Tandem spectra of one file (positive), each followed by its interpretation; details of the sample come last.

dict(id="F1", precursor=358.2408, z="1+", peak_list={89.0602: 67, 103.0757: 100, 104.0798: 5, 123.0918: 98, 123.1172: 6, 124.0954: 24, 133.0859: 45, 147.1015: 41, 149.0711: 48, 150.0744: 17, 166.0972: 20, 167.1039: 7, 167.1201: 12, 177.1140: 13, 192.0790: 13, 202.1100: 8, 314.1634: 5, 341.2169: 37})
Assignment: Ion C15H36NO8+, likely [M+NH4]+ of C15H32O8; structure open. Confidence 0.91. Observed at 2.6 min.
Annotated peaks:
  89.0602 C4H9O2+
  103.0757 C5H11O2+
  123.1172 C9H15+
  147.1015 C7H15O3+
  177.1140 C8H17O4+
  341.2169 C15H33O8+
Chance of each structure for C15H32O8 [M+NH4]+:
  COCCOCCOCCOCCOCCOCCOCCO, p=44%
  something else, p=56%

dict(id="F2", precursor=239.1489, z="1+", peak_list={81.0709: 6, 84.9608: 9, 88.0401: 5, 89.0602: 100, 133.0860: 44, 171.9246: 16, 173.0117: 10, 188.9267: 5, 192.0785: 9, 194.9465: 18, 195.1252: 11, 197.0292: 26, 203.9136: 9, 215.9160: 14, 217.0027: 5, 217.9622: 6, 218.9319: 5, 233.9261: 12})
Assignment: Ion C10H23O6+, likely [M+H]+ of C10H22O6; structure open. Confidence 0.91. Observed at 0.8 min.
Annotated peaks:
  81.0709 C6H9+
  89.0602 C4H9O2+
  195.1252 C8H19O5+
Chance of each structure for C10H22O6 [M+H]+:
  pentaethylene glycol, OCCOCCOCCOCCOCCO, p=40%
  something else, p=60%

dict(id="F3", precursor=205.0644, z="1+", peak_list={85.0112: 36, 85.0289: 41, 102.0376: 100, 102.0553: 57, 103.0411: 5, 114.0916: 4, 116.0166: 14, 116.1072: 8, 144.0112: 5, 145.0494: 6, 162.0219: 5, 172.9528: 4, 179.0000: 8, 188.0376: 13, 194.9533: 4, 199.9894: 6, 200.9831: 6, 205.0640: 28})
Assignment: The ion is C7H13N2O3S+. Likely class: Carboxylic acids and derivatives. Confidence 0.99. Observed at 0.4 min.
Annotated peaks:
  85.0112 C4H5S+
  85.0289 C4H5O2+
  102.0376 C4H8NS+
  102.0553 C4H8NO2+
  116.0166 C4H6NOS+
  144.0112 C5H6NO2S+
  162.0219 C5H8NO3S+
  188.0376 C7H10NO3S+
  205.0640 C7H13N2O3S+ precursor
Chance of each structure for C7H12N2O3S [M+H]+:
  2-[(2-methyl-1,3-thiazolidine-4-carbonyl)amino]acetic acid, CC1NC(C(=O)NCC(=O)O)CS1, p=8%
  C=CSCC(N)C(=O)NCC(=O)O (in silico), p=4%
  something else, p=88%

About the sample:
Organism or sample type: Homo sapiens
MS platform: Q Exactive
Preparation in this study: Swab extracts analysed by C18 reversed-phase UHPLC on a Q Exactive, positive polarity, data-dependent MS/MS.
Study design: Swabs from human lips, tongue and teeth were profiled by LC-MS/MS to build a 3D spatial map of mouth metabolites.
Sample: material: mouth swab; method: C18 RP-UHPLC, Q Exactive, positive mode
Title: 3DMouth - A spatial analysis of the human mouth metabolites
